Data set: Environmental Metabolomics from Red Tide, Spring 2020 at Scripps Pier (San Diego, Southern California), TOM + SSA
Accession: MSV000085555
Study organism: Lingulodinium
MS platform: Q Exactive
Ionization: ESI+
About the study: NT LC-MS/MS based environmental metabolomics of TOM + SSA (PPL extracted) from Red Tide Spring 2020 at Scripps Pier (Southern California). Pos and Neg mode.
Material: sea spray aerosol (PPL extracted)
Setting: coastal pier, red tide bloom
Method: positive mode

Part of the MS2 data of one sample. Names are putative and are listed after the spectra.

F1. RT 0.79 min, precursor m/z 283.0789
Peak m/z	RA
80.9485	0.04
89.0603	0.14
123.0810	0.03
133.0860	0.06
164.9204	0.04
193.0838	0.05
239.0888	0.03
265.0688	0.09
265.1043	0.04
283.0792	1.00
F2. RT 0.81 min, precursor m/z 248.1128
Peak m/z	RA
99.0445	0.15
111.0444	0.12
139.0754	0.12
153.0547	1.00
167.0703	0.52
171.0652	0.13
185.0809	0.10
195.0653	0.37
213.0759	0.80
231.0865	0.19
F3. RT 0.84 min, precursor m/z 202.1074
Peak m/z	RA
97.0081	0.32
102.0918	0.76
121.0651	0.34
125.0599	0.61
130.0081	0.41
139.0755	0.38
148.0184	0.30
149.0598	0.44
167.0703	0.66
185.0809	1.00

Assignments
F1 (283.0789): Likely formula C11H16O7 ([M+Na]+, ion C11H16NaO7+). (p = 0.97).
Assigned peaks: 283.0792 C11H16NaO7+ (precursor); 265.0688 C11H14NaO6+ (loss of H2O); 239.0888 C10H16NaO5+ (loss of CO2); 193.0838 C9H14NaO3+ (loss of C2H2O4); 89.0603 C4H9O2+
F2 (248.1128): Likely formula C10H14O6 ([M+NH4]+, ion C10H18NO6+). (p = 0.99).
Assigned peaks: 231.0865 C10H15O6+ (loss of NH3); 213.0759 C10H13O5+ (loss of H2O + NH3); 195.0653 C10H11O4+ (loss of 2 H2O + NH3); 185.0809 C9H13O4+ (loss of CH5NO2); 171.0652 C8H11O4+ (loss of C2H7NO2); 167.0703 C9H11O3+ (loss of CH7NO3); 153.0547 C8H9O3+ (loss of C2H9NO3); 139.0754 C8H11O2+; 111.0444 C6H7O2+; 99.0445 C5H7O2+
F3 (202.1074): Ion formula C9H16NO4+; adduct and structure open.
Assigned peaks: 185.0809 C9H13O4+ (loss of NH3); 167.0703 C9H11O3+ (loss of H2O + NH3); 149.0598 C9H9O2+ (loss of 2 H2O + NH3); 139.0755 C8H11O2+ (loss of CH5NO2); 125.0599 C7H9O2+ (loss of C2H7NO2); 121.0651 C8H9O+ (loss of CH7NO3)
